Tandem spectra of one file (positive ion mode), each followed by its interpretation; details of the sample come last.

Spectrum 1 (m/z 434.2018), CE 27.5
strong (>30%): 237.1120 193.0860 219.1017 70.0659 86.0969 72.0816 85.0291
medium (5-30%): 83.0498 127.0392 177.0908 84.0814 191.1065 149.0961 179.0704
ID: The ion is C19H32NO10+. (p = 0.98).
Peaks: 83.0498 = C5H7O+; 85.0291 = C4H5O2+; 127.0392 = C6H7O3+; 149.0961 = C10H13O+; 177.0908 = C11H13O2+; 179.0704 = C10H11O3+; 191.1065 = C12H15O2+; 193.0860 = C11H13O3+; 219.1017 = C13H15O3+; 237.1120 = C13H17O4+

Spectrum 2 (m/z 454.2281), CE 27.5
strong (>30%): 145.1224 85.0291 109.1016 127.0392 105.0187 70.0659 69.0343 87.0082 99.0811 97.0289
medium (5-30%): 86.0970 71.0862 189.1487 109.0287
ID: The ion is C19H36NO11+. (p = 0.95).
Peaks: 69.0343 = C4H5O+; 71.0862 = C5H11+; 85.0291 = C4H5O2+; 87.0082 = C3H3O3+; 97.0289 = C5H5O2+; 99.0811 = C6H11O+; 105.0187 = C3H5O4+; 109.0287 = C6H5O2+; 109.1016 = C8H13+; 127.0392 = C6H7O3+; 145.1224 = C8H17O2+; 189.1487 = C10H21O3+

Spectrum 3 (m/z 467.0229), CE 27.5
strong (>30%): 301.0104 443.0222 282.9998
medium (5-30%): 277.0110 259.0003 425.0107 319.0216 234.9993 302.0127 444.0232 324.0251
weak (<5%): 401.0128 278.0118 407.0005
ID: Unknown.

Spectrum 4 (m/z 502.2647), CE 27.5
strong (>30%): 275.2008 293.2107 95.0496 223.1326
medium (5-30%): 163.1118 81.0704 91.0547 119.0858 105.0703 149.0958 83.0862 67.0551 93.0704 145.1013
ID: C24H40NO10+; most likely C24H36O10 as [M+NH4]+. No structure assigned. (p = 0.94).
Peaks: 67.0551 = C5H7+; 81.0704 = C6H9+; 83.0862 = C6H11+; 91.0547 = C7H7+; 93.0704 = C7H9+; 95.0496 = C6H7O+; 105.0703 = C8H9+; 119.0858 = C9H11+; 145.1013 = C11H13+; 149.0958 = C10H13O+; 163.1118 = C11H15O+; 223.1326 = C13H19O3+; 275.2008 = C18H27O2+; 293.2107 = C18H29O3+

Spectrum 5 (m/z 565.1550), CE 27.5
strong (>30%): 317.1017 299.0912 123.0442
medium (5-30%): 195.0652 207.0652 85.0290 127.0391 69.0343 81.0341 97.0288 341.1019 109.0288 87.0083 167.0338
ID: C26H29O14+; most likely C26H28O14 as [M+H]+. No structure assigned. (p = 1.00).
Peaks: 69.0343 = C4H5O+; 81.0341 = C5H5O+; 85.0290 = C4H5O2+; 87.0083 = C3H3O3+; 97.0288 = C5H5O2+; 109.0288 = C6H5O2+; 123.0442 = C7H7O2+; 127.0391 = C6H7O3+; 167.0338 = C8H7O4+; 195.0652 = C10H11O4+; 207.0652 = C11H11O4+; 299.0912 = C17H15O5+; 317.1017 = C17H17O6+; 341.1019 = C19H17O6+

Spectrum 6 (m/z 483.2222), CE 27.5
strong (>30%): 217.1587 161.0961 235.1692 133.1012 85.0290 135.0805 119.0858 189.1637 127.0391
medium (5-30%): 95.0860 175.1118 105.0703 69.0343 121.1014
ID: The ion is C24H35O10+. Class: Prenol lipids. (p = 0.97).
Peaks: 69.0343 = C4H5O+; 85.0290 = C4H5O2+; 95.0860 = C7H11+; 105.0703 = C8H9+; 119.0858 = C9H11+; 121.1014 = C9H13+; 127.0391 = C6H7O3+; 133.1012 = C10H13+; 135.0805 = C9H11O+; 161.0961 = C11H13O+; 175.1118 = C12H15O+; 189.1637 = C14H21+; 217.1587 = C15H21O+; 235.1692 = C15H23O2+

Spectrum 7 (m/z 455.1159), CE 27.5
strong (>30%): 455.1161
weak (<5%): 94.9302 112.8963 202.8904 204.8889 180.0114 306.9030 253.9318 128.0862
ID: Not annotated.

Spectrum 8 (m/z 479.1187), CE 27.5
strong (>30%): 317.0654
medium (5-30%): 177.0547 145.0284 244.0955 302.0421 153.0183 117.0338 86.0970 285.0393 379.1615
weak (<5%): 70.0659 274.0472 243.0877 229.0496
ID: C22H22O12, [M+H]+: Isorhamnetin-3-O-glucoside or an isomer (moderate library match). COc1cc(-c2oc3cc(O)cc(O)c3c(=O)c2OC2OC(CO)C(O)C(O)C2O)ccc1O. (Flavonoids).
Peaks: 153.0183 = C7H5O4+; 229.0496 = C13H9O4+; 285.0393 = C15H9O6+; 302.0421 = C15H10O7+•; 317.0654 = C16H13O7+

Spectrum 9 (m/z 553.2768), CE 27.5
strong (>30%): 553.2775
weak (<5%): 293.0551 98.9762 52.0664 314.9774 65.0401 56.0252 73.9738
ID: Unassigned.

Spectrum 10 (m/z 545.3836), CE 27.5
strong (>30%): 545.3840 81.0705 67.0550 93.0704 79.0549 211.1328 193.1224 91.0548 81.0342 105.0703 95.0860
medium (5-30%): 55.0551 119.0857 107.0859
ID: The ion is C33H53O6+. (p = 0.94).
Peaks: 55.0551 = C4H7+; 67.0550 = C5H7+; 79.0549 = C6H7+; 81.0342 = C5H5O+; 81.0705 = C6H9+; 91.0548 = C7H7+; 93.0704 = C7H9+; 95.0860 = C7H11+; 105.0703 = C8H9+; 107.0859 = C8H11+; 119.0857 = C9H11+; 193.1224 = C12H17O2+; 211.1328 = C12H19O3+; 545.3840 = C33H53O6+ (precursor)

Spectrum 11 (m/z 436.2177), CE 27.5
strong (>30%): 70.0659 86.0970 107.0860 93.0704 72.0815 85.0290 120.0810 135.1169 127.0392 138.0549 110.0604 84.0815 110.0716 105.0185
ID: The ion is C19H34NO10+. Class: Prenol lipids. (p = 0.99).
Peaks: 85.0290 = C4H5O2+; 93.0704 = C7H9+; 105.0185 = C3H5O4+; 107.0860 = C8H11+; 127.0392 = C6H7O3+; 135.1169 = C10H15+

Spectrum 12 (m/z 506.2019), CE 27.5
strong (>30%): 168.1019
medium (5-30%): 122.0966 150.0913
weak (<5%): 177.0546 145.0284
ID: Best ion formula, uncertain: C25H32NO10+. (p = 0.73).
Peaks: 122.0966 = C8H12N+; 150.0913 = C9H12NO+; 168.1019 = C9H14NO2+; 177.0546 = C10H9O3+

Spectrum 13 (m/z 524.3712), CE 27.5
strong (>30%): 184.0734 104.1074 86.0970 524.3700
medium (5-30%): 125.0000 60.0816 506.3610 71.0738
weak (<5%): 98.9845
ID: [M+H]+ of LPC 18:0, C26H54NO7P (rule-based lipid annotation).
Peaks: 60.0816 = C3H10N+; 86.0970 = C5H12N+; 104.1074 = C5H14NO+; 125.0000 = C2H6O4P+; 184.0734 = C5H15NO4P+; 506.3610 = C26H53NO6P+ loss of H2O; 524.3700 = C26H55NO7P+ (precursor)

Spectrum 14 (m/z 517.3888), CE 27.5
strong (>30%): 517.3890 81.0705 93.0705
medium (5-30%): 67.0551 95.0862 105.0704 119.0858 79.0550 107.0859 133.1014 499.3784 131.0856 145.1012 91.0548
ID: The ion is C32H53O5+. (p = 0.98).
Peaks: 67.0551 = C5H7+; 79.0550 = C6H7+; 81.0705 = C6H9+; 91.0548 = C7H7+; 93.0705 = C7H9+; 95.0862 = C7H11+; 105.0704 = C8H9+; 107.0859 = C8H11+; 119.0858 = C9H11+; 131.0856 = C10H11+; 133.1014 = C10H13+; 145.1012 = C11H13+; 499.3784 = C32H51O4+ loss of H2O; 517.3890 = C32H53O5+ (precursor)

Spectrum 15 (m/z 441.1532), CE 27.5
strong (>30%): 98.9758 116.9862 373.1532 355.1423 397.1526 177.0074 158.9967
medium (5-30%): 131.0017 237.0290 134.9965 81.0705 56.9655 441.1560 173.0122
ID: Unassigned.

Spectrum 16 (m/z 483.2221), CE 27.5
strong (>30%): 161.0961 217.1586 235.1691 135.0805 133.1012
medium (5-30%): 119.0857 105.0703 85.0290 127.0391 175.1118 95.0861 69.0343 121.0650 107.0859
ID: The ion is C24H35O10+. Class: Prenol lipids. (p = 0.97).
Peaks: 69.0343 = C4H5O+; 85.0290 = C4H5O2+; 95.0861 = C7H11+; 105.0703 = C8H9+; 107.0859 = C8H11+; 119.0857 = C9H11+; 121.0650 = C8H9O+; 127.0391 = C6H7O3+; 133.1012 = C10H13+; 135.0805 = C9H11O+; 161.0961 = C11H13O+; 175.1118 = C12H15O+; 217.1586 = C15H21O+; 235.1691 = C15H23O2+

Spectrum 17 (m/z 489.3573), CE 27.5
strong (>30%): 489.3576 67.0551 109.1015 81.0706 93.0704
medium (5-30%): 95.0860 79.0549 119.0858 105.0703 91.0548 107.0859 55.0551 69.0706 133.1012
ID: The ion is C30H49O5+. (p = 1.00).
Peaks: 55.0551 = C4H7+; 67.0551 = C5H7+; 69.0706 = C5H9+; 79.0549 = C6H7+; 81.0706 = C6H9+; 91.0548 = C7H7+; 93.0704 = C7H9+; 95.0860 = C7H11+; 105.0703 = C8H9+; 107.0859 = C8H11+; 109.1015 = C8H13+; 119.0858 = C9H11+; 133.1012 = C10H13+; 489.3576 = C30H49O5+ (precursor)

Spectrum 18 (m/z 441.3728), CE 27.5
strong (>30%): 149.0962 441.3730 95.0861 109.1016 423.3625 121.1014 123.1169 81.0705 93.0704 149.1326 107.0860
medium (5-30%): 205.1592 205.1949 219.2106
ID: C30H49O2+; most likely C30H48O2 as [M+H]+. No structure assigned. Class: Prenol lipids. (p = 0.76).
Peaks: 81.0705 = C6H9+; 93.0704 = C7H9+; 95.0861 = C7H11+; 107.0860 = C8H11+; 109.1016 = C8H13+; 121.1014 = C9H13+; 123.1169 = C9H15+; 149.0962 = C10H13O+; 149.1326 = C11H17+; 205.1592 = C14H21O+; 205.1949 = C15H25+; 219.2106 = C16H27+; 423.3625 = C30H47O+ loss of H2O; 441.3730 = C30H49O2+ (precursor)
Structure candidates for C30H48O2 [M+H]+, most likely first: 8% allobetulone, CC1(C)CCC23CCC4(C)C(CCC5C6(C)CCC(=O)C(C)(C)C6CCC54C)C2C1OC3; 6% Canophyllal, CC1C(=O)CCC2C1(C)CCC1C2(C)CCC2(C)C3CC(C)(C)CCC3(C=O)CCC12C; 86% other

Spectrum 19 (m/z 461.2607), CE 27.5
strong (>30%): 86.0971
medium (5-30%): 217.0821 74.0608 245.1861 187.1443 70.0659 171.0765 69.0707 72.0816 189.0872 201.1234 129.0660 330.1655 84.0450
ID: C20H37N4O8+; most likely C20H36N4O8 as [M+H]+. No structure assigned. Class: Polypeptides. (p = 0.96).
Peaks: 69.0707 = C5H9+; 70.0659 = C4H8N+; 72.0816 = C4H10N+; 74.0608 = C3H8NO+; 84.0450 = C4H6NO+; 86.0971 = C5H12N+; 129.0660 = C5H9N2O2+; 171.0765 = C7H11N2O3+; 187.1443 = C9H19N2O2+; 189.0872 = C7H13N2O4+; 201.1234 = C9H17N2O3+; 217.0821 = C8H13N2O5+; 245.1861 = C12H25N2O3+; 330.1655 = C14H24N3O6+

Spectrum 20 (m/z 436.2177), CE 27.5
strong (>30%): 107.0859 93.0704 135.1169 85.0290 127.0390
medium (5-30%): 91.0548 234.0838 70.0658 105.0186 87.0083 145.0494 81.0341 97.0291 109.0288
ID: The ion is C19H34NO10+. (p = 1.00).
Peaks: 81.0341 = C5H5O+; 85.0290 = C4H5O2+; 87.0083 = C3H3O3+; 91.0548 = C7H7+; 93.0704 = C7H9+; 97.0291 = C5H5O2+; 105.0186 = C3H5O4+; 107.0859 = C8H11+; 109.0288 = C6H5O2+; 127.0390 = C6H7O3+; 135.1169 = C10H15+; 145.0494 = C6H9O4+

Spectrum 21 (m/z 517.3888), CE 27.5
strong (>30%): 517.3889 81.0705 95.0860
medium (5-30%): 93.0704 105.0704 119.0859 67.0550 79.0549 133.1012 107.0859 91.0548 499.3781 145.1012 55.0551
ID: The ion is C32H53O5+. (p = 0.98).
Peaks: 55.0551 = C4H7+; 67.0550 = C5H7+; 79.0549 = C6H7+; 81.0705 = C6H9+; 91.0548 = C7H7+; 93.0704 = C7H9+; 95.0860 = C7H11+; 105.0704 = C8H9+; 107.0859 = C8H11+; 119.0859 = C9H11+; 133.1012 = C10H13+; 145.1012 = C11H13+; 499.3781 = C32H51O4+ loss of H2O; 517.3889 = C32H53O5+ (precursor)

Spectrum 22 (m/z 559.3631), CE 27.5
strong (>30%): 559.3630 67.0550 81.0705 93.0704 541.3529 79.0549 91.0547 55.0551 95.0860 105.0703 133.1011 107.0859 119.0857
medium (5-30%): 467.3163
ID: The ion is C33H51O7+. (p = 0.95).
Peaks: 55.0551 = C4H7+; 67.0550 = C5H7+; 79.0549 = C6H7+; 81.0705 = C6H9+; 91.0547 = C7H7+; 93.0704 = C7H9+; 95.0860 = C7H11+; 105.0703 = C8H9+; 107.0859 = C8H11+; 119.0857 = C9H11+; 133.1011 = C10H13+; 467.3163 = C30H43O4+ loss of C3H8O3; 541.3529 = C33H49O6+ loss of H2O; 559.3630 = C33H51O7+ (precursor)

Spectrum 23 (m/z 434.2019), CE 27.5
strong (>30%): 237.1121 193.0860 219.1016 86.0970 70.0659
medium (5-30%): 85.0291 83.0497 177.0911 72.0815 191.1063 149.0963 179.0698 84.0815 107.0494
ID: The ion is C19H32NO10+. (p = 0.98).
Peaks: 83.0497 = C5H7O+; 85.0291 = C4H5O2+; 107.0494 = C7H7O+; 149.0963 = C10H13O+; 177.0911 = C11H13O2+; 179.0698 = C10H11O3+; 191.1063 = C12H15O2+; 193.0860 = C11H13O3+; 219.1016 = C13H15O3+; 237.1121 = C13H17O4+

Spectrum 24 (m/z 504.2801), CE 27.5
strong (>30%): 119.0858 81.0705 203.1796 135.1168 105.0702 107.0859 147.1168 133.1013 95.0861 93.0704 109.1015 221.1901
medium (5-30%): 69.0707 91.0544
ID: C24H42NO10+; most likely C24H38O10 as [M+NH4]+. No structure assigned. Class: Prenol lipids. (p = 0.96).
Peaks: 69.0707 = C5H9+; 81.0705 = C6H9+; 91.0544 = C7H7+; 93.0704 = C7H9+; 95.0861 = C7H11+; 105.0702 = C8H9+; 107.0859 = C8H11+; 109.1015 = C8H13+; 119.0858 = C9H11+; 133.1013 = C10H13+; 135.1168 = C10H15+; 147.1168 = C11H15+; 203.1796 = C15H23+; 221.1901 = C15H25O+

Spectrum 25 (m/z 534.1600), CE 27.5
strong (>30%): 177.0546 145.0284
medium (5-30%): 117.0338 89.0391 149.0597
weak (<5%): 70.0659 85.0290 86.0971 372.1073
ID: The ion is C25H28NO12+. Class: Organooxygen compounds. (p = 1.00).
Peaks: 70.0659 = C4H8N+; 85.0290 = C4H5O2+; 89.0391 = C7H5+; 117.0338 = C8H5O+; 145.0284 = C9H5O2+; 149.0597 = C9H9O2+; 177.0546 = C10H9O3+

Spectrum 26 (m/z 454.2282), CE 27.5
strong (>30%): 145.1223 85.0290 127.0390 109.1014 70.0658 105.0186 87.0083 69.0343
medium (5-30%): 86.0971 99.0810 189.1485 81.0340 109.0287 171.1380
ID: The ion is C19H36NO11+. (p = 0.95).
Peaks: 69.0343 = C4H5O+; 81.0340 = C5H5O+; 85.0290 = C4H5O2+; 87.0083 = C3H3O3+; 99.0810 = C6H11O+; 105.0186 = C3H5O4+; 109.0287 = C6H5O2+; 109.1014 = C8H13+; 127.0390 = C6H7O3+; 145.1223 = C8H17O2+; 171.1380 = C10H19O2+; 189.1485 = C10H21O3+

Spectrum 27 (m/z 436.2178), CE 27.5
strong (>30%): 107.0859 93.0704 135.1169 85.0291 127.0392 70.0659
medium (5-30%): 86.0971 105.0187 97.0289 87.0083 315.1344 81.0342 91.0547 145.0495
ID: The ion is C19H34NO10+. (p = 1.00).
Peaks: 81.0342 = C5H5O+; 85.0291 = C4H5O2+; 87.0083 = C3H3O3+; 91.0547 = C7H7+; 93.0704 = C7H9+; 97.0289 = C5H5O2+; 105.0187 = C3H5O4+; 107.0859 = C8H11+; 127.0392 = C6H7O3+; 135.1169 = C10H15+; 145.0495 = C6H9O4+

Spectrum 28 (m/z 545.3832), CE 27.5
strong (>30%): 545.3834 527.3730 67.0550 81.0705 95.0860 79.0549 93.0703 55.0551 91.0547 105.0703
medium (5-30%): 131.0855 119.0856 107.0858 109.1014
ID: The ion is C33H53O6+. (p = 0.94).
Peaks: 55.0551 = C4H7+; 67.0550 = C5H7+; 79.0549 = C6H7+; 81.0705 = C6H9+; 91.0547 = C7H7+; 93.0703 = C7H9+; 95.0860 = C7H11+; 105.0703 = C8H9+; 107.0858 = C8H11+; 109.1014 = C8H13+; 119.0856 = C9H11+; 131.0855 = C10H11+; 527.3730 = C33H51O5+ loss of H2O; 545.3834 = C33H53O6+ (precursor)

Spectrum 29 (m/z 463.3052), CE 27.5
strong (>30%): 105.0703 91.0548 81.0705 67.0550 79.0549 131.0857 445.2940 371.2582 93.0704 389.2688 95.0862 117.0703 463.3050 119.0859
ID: The ion is C27H43O6+. (p = 0.93).
Peaks: 67.0550 = C5H7+; 79.0549 = C6H7+; 81.0705 = C6H9+; 91.0548 = C7H7+; 93.0704 = C7H9+; 95.0862 = C7H11+; 105.0703 = C8H9+; 117.0703 = C9H9+; 119.0859 = C9H11+; 131.0857 = C10H11+; 371.2582 = C24H35O3+ loss of C3H8O3; 389.2688 = C24H37O4+ loss of C3H6O2; 463.3050 = C27H43O6+ (precursor)

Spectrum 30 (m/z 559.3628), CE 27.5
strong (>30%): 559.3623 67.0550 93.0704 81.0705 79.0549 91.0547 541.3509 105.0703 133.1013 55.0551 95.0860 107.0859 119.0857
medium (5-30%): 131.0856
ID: The ion is C33H51O7+. (p = 0.95).
Peaks: 55.0551 = C4H7+; 67.0550 = C5H7+; 79.0549 = C6H7+; 81.0705 = C6H9+; 91.0547 = C7H7+; 93.0704 = C7H9+; 95.0860 = C7H11+; 105.0703 = C8H9+; 107.0859 = C8H11+; 119.0857 = C9H11+; 131.0856 = C10H11+; 133.1013 = C10H13+; 559.3623 = C33H51O7+ (precursor)

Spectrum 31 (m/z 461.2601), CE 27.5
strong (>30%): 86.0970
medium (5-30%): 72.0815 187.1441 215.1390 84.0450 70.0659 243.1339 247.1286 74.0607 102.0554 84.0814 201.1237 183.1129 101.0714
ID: C20H37N4O8+; most likely C20H36N4O8 as [M+H]+. No structure assigned. (p = 0.93).
Peaks: 70.0659 = C4H8N+; 72.0815 = C4H10N+; 74.0607 = C3H8NO+; 84.0450 = C4H6NO+; 84.0814 = C5H10N+; 86.0970 = C5H12N+; 101.0714 = C4H9N2O+; 102.0554 = C4H8NO2+; 183.1129 = C9H15N2O2+; 187.1441 = C9H19N2O2+; 201.1237 = C9H17N2O3+; 215.1390 = C10H19N2O3+; 243.1339 = C11H19N2O4+; 247.1286 = C10H19N2O5+

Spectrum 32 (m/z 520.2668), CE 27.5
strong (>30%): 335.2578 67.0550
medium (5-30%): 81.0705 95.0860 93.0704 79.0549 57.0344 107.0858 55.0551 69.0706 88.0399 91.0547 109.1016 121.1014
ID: The ion is C24H43NO9P+. Class: Glycerophospholipids. (p = 0.99).
Peaks: 55.0551 = C4H7+; 57.0344 = C3H5O+; 67.0550 = C5H7+; 69.0706 = C5H9+; 79.0549 = C6H7+; 81.0705 = C6H9+; 88.0399 = C3H6NO2+; 91.0547 = C7H7+; 93.0704 = C7H9+; 95.0860 = C7H11+; 107.0858 = C8H11+; 109.1016 = C8H13+; 121.1014 = C9H13+; 335.2578 = C21H35O3+

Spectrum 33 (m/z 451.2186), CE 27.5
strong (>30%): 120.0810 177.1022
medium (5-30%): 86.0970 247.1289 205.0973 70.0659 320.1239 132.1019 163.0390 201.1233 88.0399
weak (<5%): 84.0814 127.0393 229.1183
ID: C21H31N4O7+; most likely C21H30N4O7 as [M+H]+. No structure assigned. Class: Polypeptides. (p = 0.97).
Peaks: 70.0659 = C4H8N+; 84.0814 = C5H10N+; 86.0970 = C5H12N+; 88.0399 = C3H6NO2+; 120.0810 = C8H10N+; 127.0393 = C6H7O3+; 132.1019 = C6H14NO2+; 163.0390 = C9H7O3+; 177.1022 = C10H13N2O+; 201.1233 = C9H17N2O3+; 205.0973 = C11H13N2O2+; 229.1183 = C10H17N2O4+; 247.1289 = C10H19N2O5+; 320.1239 = C15H18N3O5+
Structure candidates for C21H30N4O7 [M+H]+, most likely first: 12% CCC(C)C(NC(=O)C(CC(=O)O)NC(=O)CNC(=O)C(N)Cc1ccccc1)C(=O)O (in silico); 3% CC(C)CC(NC(=O)C(CC(=O)O)NC(=O)CNC(=O)C(N)Cc1ccccc1)C(=O)O (in silico); 85% other

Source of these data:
Source given for the study: Portulaca oleracea
Mass spectrometer: Q Exactive
Data set: Reference metabolome of Portulaca oleracea, several tissues, redundant spectra removed
